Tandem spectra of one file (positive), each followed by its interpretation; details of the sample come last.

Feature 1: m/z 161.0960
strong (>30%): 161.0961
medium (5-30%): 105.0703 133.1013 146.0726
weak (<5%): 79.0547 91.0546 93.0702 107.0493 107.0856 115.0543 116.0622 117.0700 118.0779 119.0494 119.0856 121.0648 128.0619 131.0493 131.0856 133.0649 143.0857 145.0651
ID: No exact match. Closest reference: 4-Phenyl-3-buten-2-one, CC(=O)C=Cc1ccccc1 ([M+H]+ 147.0804), shifted by +14.0157 (+CH2). That gives C11H12O ([M+H]+). Suggests one more CH2 (methylated form or homolog). Treat the relationship as a lead only. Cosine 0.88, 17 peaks. Elutes at 618 s.
Assigned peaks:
  161.0961 C11H13O+ (precursor)
  146.0726 C10H10O+•
  145.0651 C10H9O+ (loss of CH4)
  143.0857 C11H11+ (loss of H2O)
  131.0856 C10H11+ (loss of CH2O)
  131.0493 C9H7O+ (loss of C2H6)
  121.0648 C8H9O+ (loss of C3H4)
  119.0856 C9H11+ (loss of C2H2O)
  117.0700 C9H9+ (loss of C2H4O)
  115.0543 C9H7+ (loss of C2H6O)
  107.0856 C8H11+ (loss of C3H2O)
  107.0493 C7H7O+ (loss of C4H6)
  105.0703 C8H9+ (loss of C3H4O)
  93.0702 C7H9+ (loss of C4H4O)
  91.0546 C7H7+ (loss of C4H6O)
  79.0547 C6H7+ (loss of C5H6O)

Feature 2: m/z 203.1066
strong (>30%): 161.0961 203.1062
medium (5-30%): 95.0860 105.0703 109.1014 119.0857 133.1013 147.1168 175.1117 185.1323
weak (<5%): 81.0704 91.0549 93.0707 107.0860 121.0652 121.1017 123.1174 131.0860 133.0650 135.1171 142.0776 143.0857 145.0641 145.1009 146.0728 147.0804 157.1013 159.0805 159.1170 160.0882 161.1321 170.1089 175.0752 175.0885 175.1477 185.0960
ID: The ion is C13H15O2+. (p = 1.00). Elutes at 618 s.
Assigned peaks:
  203.1062 C13H15O2+ (precursor)
  175.1117 C12H15O+ (loss of CO)
  161.0961 C11H13O+ (loss of C2H2O)
  157.1013 C12H13+ (loss of CH2O2)
  147.1168 C11H15+ (loss of C2O2)
  147.0804 C10H11O+ (loss of C3H4O)
  119.0857 C9H11+ (loss of C4H4O2)
  105.0703 C8H9+ (loss of C5H6O2)
  95.0860 C7H11+

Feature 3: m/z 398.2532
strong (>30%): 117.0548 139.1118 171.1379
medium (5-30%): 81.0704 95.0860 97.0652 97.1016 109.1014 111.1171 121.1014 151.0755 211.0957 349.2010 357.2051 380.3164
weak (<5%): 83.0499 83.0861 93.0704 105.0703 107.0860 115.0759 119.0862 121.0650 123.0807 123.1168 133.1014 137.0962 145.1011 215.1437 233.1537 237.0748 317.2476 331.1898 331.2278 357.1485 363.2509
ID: C21H36NO6+; most likely C21H32O6 as [M+NH4]+. No structure assigned. (p = 0.96). Elutes at 618 s.
Assigned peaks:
  349.2010 C20H29O5+ (loss of CH7NO)
  171.1379 C10H19O2+
  151.0755 C9H11O2+
  139.1118 C9H15O+
  121.1014 C9H13+
  117.0548 C5H9O3+
  115.0759 C6H11O2+
  111.1171 C8H15+
  109.1014 C8H13+
  97.1016 C7H13+
  97.0652 C6H9O+
  95.0860 C7H11+
  83.0499 C5H7O+
  81.0704 C6H9+

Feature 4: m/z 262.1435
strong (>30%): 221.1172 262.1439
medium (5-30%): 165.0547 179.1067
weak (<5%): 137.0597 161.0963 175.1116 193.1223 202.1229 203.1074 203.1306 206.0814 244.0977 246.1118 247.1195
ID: The ion is C15H20NO3+. (p = 0.99). Elutes at 622 s.
Assigned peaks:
  262.1439 C15H20NO3+ (precursor)
  221.1172 C13H17O3+ (loss of C2H3N)
  206.0814 C11H12NO3+ (loss of C4H8)
  179.1067 C11H15O2+ (loss of C4H5NO)
  165.0547 C9H9O3+ (loss of C6H11N)
  161.0963 C11H13O+
  137.0597 C8H9O2+

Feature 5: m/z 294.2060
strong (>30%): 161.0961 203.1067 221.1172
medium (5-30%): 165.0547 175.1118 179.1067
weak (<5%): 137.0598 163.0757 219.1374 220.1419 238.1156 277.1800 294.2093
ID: The ion is C17H28NO3+. Class: Benzene and substituted derivatives. (p = 1.00). Elutes at 623 s.
Assigned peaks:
  294.2093 C17H28NO3+ (precursor)
  221.1172 C13H17O3+ (loss of C4H11N)
  179.1067 C11H15O2+
  175.1118 C12H15O+
  165.0547 C9H9O3+
  161.0961 C11H13O+

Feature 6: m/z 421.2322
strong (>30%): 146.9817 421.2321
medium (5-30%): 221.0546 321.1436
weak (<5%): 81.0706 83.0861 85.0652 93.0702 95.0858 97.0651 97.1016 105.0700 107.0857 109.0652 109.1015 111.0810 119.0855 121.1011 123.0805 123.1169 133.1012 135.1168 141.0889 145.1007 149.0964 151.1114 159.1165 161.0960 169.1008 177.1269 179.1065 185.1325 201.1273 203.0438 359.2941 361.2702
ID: C18H39NaO7P+; most likely C18H39O7P as [M+Na]+. No structure assigned. Class: Organic phosphoric acids and derivatives. (p = 0.93). Elutes at 626 s.
Assigned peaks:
  421.2321 C18H39NaO7P+ (precursor)
  321.1436 C12H27NaO6P+
  221.0546 C6H15NaO5P+
  201.1273 C14H17O+
  179.1065 C11H15O2+
  159.1165 C12H15+
  146.9817 C2H5NaO4P+
  145.1007 C11H13+
  141.0889 C6H14NaO2+
  135.1168 C10H15+
  123.1169 C9H15+
  123.0805 C8H11O+
  121.1011 C9H13+
  119.0855 C9H11+
  109.1015 C8H13+
  109.0652 C7H9O+
  107.0857 C8H11+
  105.0700 C8H9+
  97.0651 C6H9O+
  95.0858 C7H11+
  93.0702 C7H9+
  81.0706 C6H9+
Structure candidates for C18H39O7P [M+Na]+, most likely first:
  Tri(butoxyethyl)phosphate, CCCCOCCOP(=O)(OCCOCCCC)OCCOCCCC: 16%
  something else: 84%

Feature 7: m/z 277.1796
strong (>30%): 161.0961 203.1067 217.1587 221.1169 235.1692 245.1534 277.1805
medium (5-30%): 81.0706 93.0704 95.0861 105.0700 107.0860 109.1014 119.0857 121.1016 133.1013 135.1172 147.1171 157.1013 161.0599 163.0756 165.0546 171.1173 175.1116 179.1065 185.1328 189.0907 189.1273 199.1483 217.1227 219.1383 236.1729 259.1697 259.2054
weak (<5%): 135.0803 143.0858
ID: The ion is C17H25O3+. (p = 0.99). Elutes at 628 s.
Assigned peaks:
  277.1805 C17H25O3+ (precursor)
  259.1697 C17H23O2+ (loss of H2O)
  245.1534 C16H21O2+ (loss of CH4O)
  235.1692 C15H23O2+ (loss of C2H2O)
  221.1169 C13H17O3+ (loss of C4H8)
  219.1383 C14H19O2+ (loss of C3H6O)
  217.1587 C15H21O+ (loss of C2H4O2)
  217.1227 C14H17O2+ (loss of C3H8O)
  203.1067 C13H15O2+ (loss of C4H10O)
  199.1483 C15H19+ (loss of C2H6O3)
  189.1273 C13H17O+ (loss of C4H8O2)
  189.0907 C12H13O2+ (loss of C5H12O)
  185.1328 C14H17+ (loss of C3H8O3)
  179.1065 C11H15O2+ (loss of C6H10O)
  175.1116 C12H15O+
  171.1173 C13H15+
  165.0546 C9H9O3+
  163.0756 C10H11O2+
  161.0961 C11H13O+
  161.0599 C10H9O2+
  157.1013 C12H13+
  147.1171 C11H15+
  143.0858 C11H11+
  135.1172 C10H15+
  135.0803 C9H11O+
  121.1016 C9H13+
  119.0857 C9H11+
  109.1014 C8H13+
  107.0860 C8H11+
  105.0700 C8H9+
  95.0861 C7H11+
  93.0704 C7H9+
  81.0706 C6H9+

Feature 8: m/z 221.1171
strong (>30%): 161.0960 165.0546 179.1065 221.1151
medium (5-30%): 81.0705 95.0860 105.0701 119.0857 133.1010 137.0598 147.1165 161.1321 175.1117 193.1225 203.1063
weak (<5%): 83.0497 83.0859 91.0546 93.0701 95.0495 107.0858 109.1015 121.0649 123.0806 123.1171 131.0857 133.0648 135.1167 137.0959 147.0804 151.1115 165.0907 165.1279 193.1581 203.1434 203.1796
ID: The ion is C13H17O3+. (p = 1.00) May be an in-source fragment of scan 7. Elutes at 629 s.
Assigned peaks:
  203.1063 C13H15O2+ (loss of H2O)
  193.1225 C12H17O2+ (loss of CO)
  179.1065 C11H15O2+ (loss of C2H2O)
  175.1117 C12H15O+ (loss of CH2O2)
  165.0546 C9H9O3+ (loss of C4H8)
  161.0960 C11H13O+ (loss of C2H4O2)
  147.1165 C11H15+ (loss of C2H2O3)
  147.0804 C10H11O+ (loss of C3H6O2)
  137.0598 C8H9O2+ (loss of C5H8O)
  123.0806 C8H11O+ (loss of C5H6O2)
  119.0857 C9H11+
  105.0701 C8H9+
  95.0860 C7H11+
  91.0546 C7H7+
  81.0705 C6H9+

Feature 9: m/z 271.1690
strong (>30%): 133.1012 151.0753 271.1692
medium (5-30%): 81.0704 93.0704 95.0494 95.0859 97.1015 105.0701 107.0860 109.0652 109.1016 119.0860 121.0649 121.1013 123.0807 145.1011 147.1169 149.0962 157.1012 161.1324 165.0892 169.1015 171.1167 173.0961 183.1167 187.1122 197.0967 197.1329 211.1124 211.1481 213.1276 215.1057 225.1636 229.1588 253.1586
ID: The ion is C18H23O2+. (p = 0.99). Elutes at 630 s.
Assigned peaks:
  271.1692 C18H23O2+ (precursor)
  253.1586 C18H21O+ (loss of H2O)
  229.1588 C16H21O+ (loss of C2H2O)
  225.1636 C17H21+ (loss of CH2O2)
  213.1276 C15H17O+ (loss of C3H6O)
  211.1481 C16H19+ (loss of C2H4O2)
  211.1124 C15H15O+ (loss of C3H8O)
  197.1329 C15H17+ (loss of C3H6O2)
  197.0967 C14H13O+ (loss of C4H10O)
  187.1122 C13H15O+ (loss of C5H8O)
  183.1167 C14H15+ (loss of C4H8O2)
  173.0961 C12H13O+ (loss of C6H10O)
  171.1167 C13H15+
  169.1015 C13H13+
  161.1324 C12H17+
  157.1012 C12H13+
  151.0753 C9H11O2+
  149.0962 C10H13O+
  147.1169 C11H15+
  145.1011 C11H13+
  123.0807 C8H11O+
  121.1013 C9H13+
  121.0649 C8H9O+
  119.0860 C9H11+
  109.1016 C8H13+
  109.0652 C7H9O+
  107.0860 C8H11+
  105.0701 C8H9+
  97.1015 C7H13+
  95.0859 C7H11+
  95.0494 C6H7O+
  93.0704 C7H9+
  81.0704 C6H9+

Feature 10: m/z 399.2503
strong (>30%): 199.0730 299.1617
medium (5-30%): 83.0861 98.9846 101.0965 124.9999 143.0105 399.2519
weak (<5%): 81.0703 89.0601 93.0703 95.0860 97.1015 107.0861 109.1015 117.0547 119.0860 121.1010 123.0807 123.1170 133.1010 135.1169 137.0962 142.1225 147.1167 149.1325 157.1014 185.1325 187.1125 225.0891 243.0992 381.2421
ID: Tentative: Tri(butoxyethyl)phosphate (C18H39O7P, [M+H]+), CCCCOCCOP(=O)(OCCOCCCC)OCCOCCCC, or a close isomer. Belongs to Organic acids and derivatives > Organic phosphoric acids and derivatives. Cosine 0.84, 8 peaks. Elutes at 632 s.
Assigned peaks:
  399.2519 C18H40O7P+ (precursor)
  299.1617 C12H28O6P+
  243.0992 C8H20O6P+
  225.0891 C8H18O5P+
  199.0730 C6H16O5P+
  143.0105 C2H8O5P+
  124.9999 C2H6O4P+
  101.0965 C6H13O+
  98.9846 H4O4P+
  83.0861 C6H11+

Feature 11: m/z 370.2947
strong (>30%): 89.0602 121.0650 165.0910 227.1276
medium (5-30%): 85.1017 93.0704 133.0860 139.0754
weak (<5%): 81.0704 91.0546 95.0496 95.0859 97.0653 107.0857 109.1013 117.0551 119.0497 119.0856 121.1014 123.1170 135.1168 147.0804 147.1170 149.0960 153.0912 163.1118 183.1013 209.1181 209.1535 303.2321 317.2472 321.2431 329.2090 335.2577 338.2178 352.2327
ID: C21H40NO4+; most likely C21H36O4 as [M+NH4]+. No structure assigned. Class: Phenol ethers. (p = 0.98). Elutes at 638 s.
Assigned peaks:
  227.1276 C12H19O4+
  165.0910 C10H13O2+
  147.0804 C10H11O+
  139.0754 C8H11O2+
  121.0650 C8H9O+
  109.1013 C8H13+
  95.0859 C7H11+
  95.0496 C6H7O+
  93.0704 C7H9+
  85.1017 C6H13+
Structure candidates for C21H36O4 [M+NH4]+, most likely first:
  CCCCCCC(C)(C)c1ccc(OCCOCCOCCO)cc1: 29%
  something else: 71%

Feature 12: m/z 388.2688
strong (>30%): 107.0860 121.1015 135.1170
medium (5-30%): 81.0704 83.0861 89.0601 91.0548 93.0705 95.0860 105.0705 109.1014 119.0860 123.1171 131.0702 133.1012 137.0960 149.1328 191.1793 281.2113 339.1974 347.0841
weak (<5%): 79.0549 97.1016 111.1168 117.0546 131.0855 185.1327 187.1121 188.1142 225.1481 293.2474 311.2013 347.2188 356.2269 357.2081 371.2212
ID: C20H38NO6+; most likely C20H34O6 as [M+NH4]+. No structure assigned. (p = 0.97). Elutes at 640 s.
Assigned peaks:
  293.2474 C19H33O2+ (loss of CH5NO4)
  281.2113 C17H29O3+
  191.1793 C14H23+
  149.1328 C11H17+
  137.0960 C9H13O+
  135.1170 C10H15+
  131.0702 C6H11O3+
  123.1171 C9H15+
  121.1015 C9H13+
  119.0860 C9H11+
  109.1014 C8H13+
  107.0860 C8H11+
  105.0705 C8H9+
  97.1016 C7H13+
  95.0860 C7H11+
  93.0705 C7H9+
  91.0548 C7H7+
  89.0601 C4H9O2+
  83.0861 C6H11+
  81.0704 C6H9+

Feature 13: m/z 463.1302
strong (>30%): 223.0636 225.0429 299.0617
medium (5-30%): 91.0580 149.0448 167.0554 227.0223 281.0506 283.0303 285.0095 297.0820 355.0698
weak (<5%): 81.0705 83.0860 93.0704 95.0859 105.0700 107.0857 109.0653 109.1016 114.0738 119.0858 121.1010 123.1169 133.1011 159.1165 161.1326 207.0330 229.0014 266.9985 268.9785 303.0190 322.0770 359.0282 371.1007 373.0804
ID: [M+H-2H2O]+ of C23H25F3N2O5S; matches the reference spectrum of CC1CN(c2ccc(OC(F)(F)F)cc2)CC(C)N1S(=O)(=O)c1cccc2c1CC(C(=O)O)C2. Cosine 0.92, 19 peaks. Elutes at 650 s.
Assigned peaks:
  373.0804 C19H12F3N2O3+ (loss of C4H10S)
  355.0698 C19H10F3N2O2+
  299.0617 C16H13NO3S+•
  297.0820 C20H10FN2+
  283.0303 C15H9NO3S+•
  281.0506 C16H11NO2S+•
  91.0580 C4H11S+

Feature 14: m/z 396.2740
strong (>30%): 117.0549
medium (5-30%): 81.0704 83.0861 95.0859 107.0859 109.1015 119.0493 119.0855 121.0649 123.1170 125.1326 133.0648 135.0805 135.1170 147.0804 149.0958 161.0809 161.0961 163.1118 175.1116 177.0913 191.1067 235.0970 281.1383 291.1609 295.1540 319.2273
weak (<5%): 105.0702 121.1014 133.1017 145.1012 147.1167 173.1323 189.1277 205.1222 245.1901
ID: C22H38NO5+; most likely C22H34O5 as [M+NH4]+. No structure assigned. (p = 0.98). Elutes at 654 s.
Assigned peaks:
  319.2273 C20H31O3+ (loss of C2H7NO2)
  295.1540 C16H23O5+
  281.1383 C15H21O5+
  245.1901 C17H25O+
  191.1067 C12H15O2+
  189.1277 C13H17O+
  177.0913 C11H13O2+
  175.1116 C12H15O+
  173.1323 C13H17+
  163.1118 C11H15O+
  161.0961 C11H13O+
  161.0809 C7H13O4+
  149.0958 C10H13O+
  147.0804 C10H11O+
  145.1012 C11H13+
  135.1170 C10H15+
  135.0805 C9H11O+
  133.0648 C9H9O+
  125.1326 C9H17+
  123.1170 C9H15+
  121.1014 C9H13+
  121.0649 C8H9O+
  119.0855 C9H11+
  119.0493 C8H7O+
  117.0549 C5H9O3+
  109.1015 C8H13+
  107.0859 C8H11+
  105.0702 C8H9+
  95.0859 C7H11+
  83.0861 C6H11+
  81.0704 C6H9+

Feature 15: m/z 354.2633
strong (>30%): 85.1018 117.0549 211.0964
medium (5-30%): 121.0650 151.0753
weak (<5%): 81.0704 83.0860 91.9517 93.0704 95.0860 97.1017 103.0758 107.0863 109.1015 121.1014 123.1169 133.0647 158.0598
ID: The ion is C20H36NO4+. (p = 1.00). Elutes at 657 s.
Assigned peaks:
  211.0964 C11H15O4+
  151.0753 C9H11O2+
  121.0650 C8H9O+
  117.0549 C5H9O3+
  85.1018 C6H13+

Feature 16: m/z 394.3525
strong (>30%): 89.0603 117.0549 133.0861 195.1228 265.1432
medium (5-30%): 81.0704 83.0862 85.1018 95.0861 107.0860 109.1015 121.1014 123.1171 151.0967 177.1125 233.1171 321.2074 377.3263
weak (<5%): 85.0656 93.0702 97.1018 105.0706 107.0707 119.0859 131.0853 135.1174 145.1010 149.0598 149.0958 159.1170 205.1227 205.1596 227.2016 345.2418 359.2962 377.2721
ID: C21H48NO5+; most likely C21H44O5 as [M+NH4]+. No structure assigned. (p = 0.93). Elutes at 664 s.
Assigned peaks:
  377.3263 C21H45O5+ (loss of NH3)
  195.1228 C8H19O5+
  151.0967 C6H15O4+
  149.0958 C10H13O+
  123.1171 C9H15+
  121.1014 C9H13+
  117.0549 C5H9O3+
  109.1015 C8H13+
  107.0860 C8H11+
  107.0707 C4H11O3+
  97.1018 C7H13+
  95.0861 C7H11+
  93.0702 C7H9+
  85.1018 C6H13+
  83.0862 C6H11+
  81.0704 C6H9+
Structure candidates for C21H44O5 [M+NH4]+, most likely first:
  2-[2-[2-(2-tridecoxyethoxy)ethoxy]ethoxy]ethanol, CCCCCCCCCCCCCOCCOCCOCCOCCO: 27%
  something else: 73%

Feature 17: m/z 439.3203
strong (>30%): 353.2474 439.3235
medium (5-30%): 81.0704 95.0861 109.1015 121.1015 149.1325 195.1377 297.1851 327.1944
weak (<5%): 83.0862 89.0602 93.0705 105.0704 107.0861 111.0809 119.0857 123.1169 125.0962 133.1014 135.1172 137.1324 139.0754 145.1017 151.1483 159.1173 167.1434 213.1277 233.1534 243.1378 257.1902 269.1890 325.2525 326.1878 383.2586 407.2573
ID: The ion is C29H43O3+. (p = 0.97). Elutes at 665 s.
Assigned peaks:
  439.3235 C29H43O3+ (precursor)
  353.2474 C24H33O2+ (loss of C5H10O)
  297.1851 C20H25O2+
  213.1277 C15H17O+
  195.1377 C12H19O2+
  149.1325 C11H17+
  123.1169 C9H15+
  121.1015 C9H13+
  109.1015 C8H13+
  107.0861 C8H11+
  95.0861 C7H11+
  81.0704 C6H9+

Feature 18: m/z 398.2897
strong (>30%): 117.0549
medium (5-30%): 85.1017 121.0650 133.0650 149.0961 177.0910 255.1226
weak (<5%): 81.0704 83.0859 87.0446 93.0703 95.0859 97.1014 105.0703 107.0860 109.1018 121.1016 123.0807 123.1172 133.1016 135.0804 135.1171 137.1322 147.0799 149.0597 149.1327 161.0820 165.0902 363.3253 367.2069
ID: C22H40NO5+; most likely C22H36O5 as [M+NH4]+. No structure assigned. Class: Phenol ethers. (p = 0.99). Elutes at 666 s.
Assigned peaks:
  255.1226 C13H19O5+
  177.0910 C11H13O2+
  149.0961 C10H13O+
  135.0804 C9H11O+
  133.0650 C9H9O+
  121.0650 C8H9O+
  117.0549 C5H9O3+
  85.1017 C6H13+

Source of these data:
Source given for the study: environmental samples
Acquired on: Q Exactive
Preparation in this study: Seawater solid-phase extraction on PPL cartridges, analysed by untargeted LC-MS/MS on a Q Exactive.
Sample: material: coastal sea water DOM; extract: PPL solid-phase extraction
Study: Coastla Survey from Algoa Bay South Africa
